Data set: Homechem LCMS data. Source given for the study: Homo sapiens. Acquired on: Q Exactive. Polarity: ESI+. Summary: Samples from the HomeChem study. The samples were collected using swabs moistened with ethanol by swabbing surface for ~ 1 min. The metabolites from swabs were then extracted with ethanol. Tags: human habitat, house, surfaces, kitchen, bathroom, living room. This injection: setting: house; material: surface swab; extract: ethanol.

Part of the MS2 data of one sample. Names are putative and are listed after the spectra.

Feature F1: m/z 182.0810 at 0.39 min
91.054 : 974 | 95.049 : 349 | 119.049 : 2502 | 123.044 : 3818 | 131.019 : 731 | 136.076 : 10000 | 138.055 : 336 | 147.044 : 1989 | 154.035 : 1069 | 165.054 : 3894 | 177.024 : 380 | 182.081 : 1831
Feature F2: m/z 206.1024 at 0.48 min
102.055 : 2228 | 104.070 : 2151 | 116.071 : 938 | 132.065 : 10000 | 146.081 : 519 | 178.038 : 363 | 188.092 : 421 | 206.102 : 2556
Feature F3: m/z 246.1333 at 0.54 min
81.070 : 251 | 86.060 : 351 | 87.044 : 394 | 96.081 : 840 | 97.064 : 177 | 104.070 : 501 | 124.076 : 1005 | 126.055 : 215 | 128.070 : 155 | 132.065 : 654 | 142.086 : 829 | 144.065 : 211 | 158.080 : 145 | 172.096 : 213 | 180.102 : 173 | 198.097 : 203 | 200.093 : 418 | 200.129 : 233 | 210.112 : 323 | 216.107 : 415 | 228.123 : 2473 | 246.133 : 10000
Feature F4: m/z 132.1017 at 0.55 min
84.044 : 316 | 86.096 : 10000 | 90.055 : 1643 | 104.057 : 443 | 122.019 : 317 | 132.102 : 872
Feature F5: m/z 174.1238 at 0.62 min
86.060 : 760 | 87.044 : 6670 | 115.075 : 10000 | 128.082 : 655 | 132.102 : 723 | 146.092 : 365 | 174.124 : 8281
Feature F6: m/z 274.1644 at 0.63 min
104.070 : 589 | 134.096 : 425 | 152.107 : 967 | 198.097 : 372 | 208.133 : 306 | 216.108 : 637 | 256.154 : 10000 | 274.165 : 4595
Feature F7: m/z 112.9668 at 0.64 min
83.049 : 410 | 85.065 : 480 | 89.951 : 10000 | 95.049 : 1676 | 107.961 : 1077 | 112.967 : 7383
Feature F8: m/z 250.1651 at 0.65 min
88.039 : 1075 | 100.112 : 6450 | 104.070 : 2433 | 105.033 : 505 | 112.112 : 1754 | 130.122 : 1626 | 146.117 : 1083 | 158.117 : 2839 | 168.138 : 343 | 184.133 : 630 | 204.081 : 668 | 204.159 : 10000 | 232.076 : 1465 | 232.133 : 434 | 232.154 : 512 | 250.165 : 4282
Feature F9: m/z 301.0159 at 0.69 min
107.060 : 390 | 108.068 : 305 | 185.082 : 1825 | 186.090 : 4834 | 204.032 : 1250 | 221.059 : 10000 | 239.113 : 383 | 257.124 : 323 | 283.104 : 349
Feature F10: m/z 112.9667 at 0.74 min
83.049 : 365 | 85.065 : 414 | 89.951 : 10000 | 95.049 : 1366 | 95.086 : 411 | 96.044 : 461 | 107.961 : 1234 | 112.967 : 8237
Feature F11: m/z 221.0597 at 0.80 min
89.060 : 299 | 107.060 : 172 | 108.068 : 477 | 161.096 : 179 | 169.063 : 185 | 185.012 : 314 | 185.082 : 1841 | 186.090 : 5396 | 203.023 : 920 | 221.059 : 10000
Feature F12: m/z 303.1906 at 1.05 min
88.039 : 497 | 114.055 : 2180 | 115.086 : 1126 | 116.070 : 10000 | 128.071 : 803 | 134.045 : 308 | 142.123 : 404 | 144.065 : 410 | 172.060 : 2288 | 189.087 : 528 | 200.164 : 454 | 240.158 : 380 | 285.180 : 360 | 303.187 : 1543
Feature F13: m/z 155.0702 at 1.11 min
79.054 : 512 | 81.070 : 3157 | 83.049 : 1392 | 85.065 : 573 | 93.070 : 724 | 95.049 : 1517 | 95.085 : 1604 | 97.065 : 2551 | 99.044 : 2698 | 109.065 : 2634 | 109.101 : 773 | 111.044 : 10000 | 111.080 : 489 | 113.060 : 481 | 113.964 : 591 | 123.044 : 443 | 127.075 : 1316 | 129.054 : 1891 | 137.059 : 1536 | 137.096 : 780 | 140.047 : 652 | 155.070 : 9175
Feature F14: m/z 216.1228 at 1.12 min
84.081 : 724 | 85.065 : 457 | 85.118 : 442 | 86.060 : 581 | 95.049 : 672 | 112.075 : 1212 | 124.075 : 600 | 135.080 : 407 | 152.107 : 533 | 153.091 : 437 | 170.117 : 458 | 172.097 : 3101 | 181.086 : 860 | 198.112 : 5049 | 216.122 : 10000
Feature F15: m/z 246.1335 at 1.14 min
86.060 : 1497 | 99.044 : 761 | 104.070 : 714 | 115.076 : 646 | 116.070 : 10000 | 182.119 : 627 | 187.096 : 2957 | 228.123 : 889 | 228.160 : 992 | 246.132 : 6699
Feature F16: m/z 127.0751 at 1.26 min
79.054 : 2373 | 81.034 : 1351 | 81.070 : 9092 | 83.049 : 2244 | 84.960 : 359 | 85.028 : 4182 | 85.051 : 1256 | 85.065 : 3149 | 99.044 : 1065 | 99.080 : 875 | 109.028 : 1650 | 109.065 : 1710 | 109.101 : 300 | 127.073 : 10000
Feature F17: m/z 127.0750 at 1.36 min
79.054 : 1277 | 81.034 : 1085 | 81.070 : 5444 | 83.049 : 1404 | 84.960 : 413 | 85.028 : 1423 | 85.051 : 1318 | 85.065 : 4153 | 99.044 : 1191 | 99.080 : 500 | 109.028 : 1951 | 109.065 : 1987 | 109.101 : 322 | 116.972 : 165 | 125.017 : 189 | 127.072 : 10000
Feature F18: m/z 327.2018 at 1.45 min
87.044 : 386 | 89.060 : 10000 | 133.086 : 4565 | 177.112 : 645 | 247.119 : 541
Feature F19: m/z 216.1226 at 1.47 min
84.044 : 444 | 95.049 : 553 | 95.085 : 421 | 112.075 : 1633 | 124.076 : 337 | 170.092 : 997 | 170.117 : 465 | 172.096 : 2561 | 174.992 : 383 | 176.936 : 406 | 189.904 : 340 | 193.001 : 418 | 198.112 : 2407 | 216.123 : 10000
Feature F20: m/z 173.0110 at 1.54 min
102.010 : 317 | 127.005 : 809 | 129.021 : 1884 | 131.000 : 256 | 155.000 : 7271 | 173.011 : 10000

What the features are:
F1 (182.0810): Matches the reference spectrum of Tyrosine. Formula C9H11NO3, ion [M+H]+, structure NC(Cc1ccc(O)cc1)C(=O)O. Regioisomers cannot be ruled out by MS2.
F2 (206.1024): Fragment formulas: 132.065 C5H10NO3+, 102.055 C4H8NO2+. Likely formula C8H15NO5 ([M+H]+, ion C8H16NO5+). Class: Carboxylic acids and derivatives. Estimated probability 0.84.
F3 (246.1333): Ion formula C11H20NO5+; adduct and structure open.
F4 (132.1017): Likely formula C6H13NO2 ([M+H]+, ion C6H14NO2+). Class: Carboxylic acids and derivatives.
Ranked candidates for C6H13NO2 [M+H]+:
  Leucine, CC(C)CC(N)C(=O)O: 29%
  Isoleucine, CCC(C)C(N)C(=O)O: 13%
  Norleucine, CCCCC(N)C(=O)O: 3%
  something else: 55%
F5 (174.1238): Likely formula C7H15N3O2 ([M+H]+, ion C7H16N3O2+). Class: Carboxylic acids and derivatives.
Ranked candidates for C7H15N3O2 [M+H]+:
  ethyl 4-(diaminomethylideneamino)butanoate, CCOC(=O)CCCNC(=N)N (in silico): 17%
  something else: 83%
F6 (274.1644): Likely formula C13H23NO5 ([M+H]+, ion C13H24NO5+).
F7 (112.9668): Unassigned.
F8 (250.1651): Fragments: 204.159 C10H22NO3+, 100.112 C6H14N+. Likely formula C11H23NO5 ([M+H]+, ion C11H24NO5+). Estimated probability 0.99.
Ranked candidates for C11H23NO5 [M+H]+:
  CCCCCC(NCC(O)C(O)CO)C(=O)O (in silico): 9%
  CCCCCC(NC(CO)(CO)CO)C(=O)O (in silico): 3%
  something else: 88%
F9 (301.0159): Unassigned.
F10 (112.9667): Unknown.
F11 (221.0597): Unknown.
F12 (303.1906): Likely formula C14H26N2O5 ([M+H]+, ion C14H27N2O5+). Class: Carboxylic acids and derivatives.
F13 (155.0702): Ion formula C8H11O3+; adduct and structure open.
F14 (216.1228): Fragment formulas: 198.112 C10H16NO3+, 172.097 C8H14NO3+. Ion formula C10H18NO4+; adduct and structure open. Estimated probability 0.99.
F15 (246.1335): Peaks explained: 228.123 C11H18NO4+, 187.096 C9H15O4+, 116.070 C5H10NO2+, 86.060 C4H8NO+. Likely formula C11H19NO5 ([M+H]+, ion C11H20NO5+). Class: Carboxylic acids and derivatives. Estimated probability 0.84.
Ranked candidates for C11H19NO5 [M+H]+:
  O=C(O)CCCCCC(=O)NCCCC(=O)O (in silico): 8%
  CC(C)(CO)C(O)C(=O)N1CCCC1C(=O)O (in silico): 3%
  something else: 89%
F16 (127.0751): Unassigned.
F17 (127.0750): Unknown.
F18 (327.2018): [M+H]+ of C14H30O8: heptaethylene glycol, OCCOCCOCCOCCOCCOCCOCCO.
Ranked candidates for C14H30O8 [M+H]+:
  heptaethylene glycol, OCCOCCOCCOCCOCCOCCOCCO: 99%
  something else: 1%
F19 (216.1226): Fragment formulas: 198.112 C10H16NO3+, 172.096 C8H14NO3+, 170.117 C9H16NO2+, 112.075 C6H10NO+, 95.049 C6H7O+, 84.044 C4H6NO+. Likely formula C10H17NO4 ([M+H]+, ion C10H18NO4+). Estimated probability 0.72.
Ranked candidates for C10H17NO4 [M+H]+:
  5-hydroxyoct-1-enoylglycine, CCCC(O)CCC(C=O)=NCC(=O)O: 12%
  CC1OC12CCC(O)C1C(O)C(O)CN12: 4%
  6-hydroxyoct-1-enoylglycine, CCC(O)CCCC(C=O)=NCC(=O)O: 3%
  something else: 81%
F20 (173.0110): Assigned ions: 155.000 C6H4ClN2O+, 129.021 C5H6ClN2+, 127.005 C5H4ClN2+, 102.010 C4H5ClN+. Likely formula C6H5ClN2O2 ([M+H]+, ion C6H6ClN2O2+). Estimated probability 0.98.
Ranked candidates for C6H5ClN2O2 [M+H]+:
  O=C(O)C=Cc1nc[nH]c1Cl (in silico): 10%
  something else: 90%
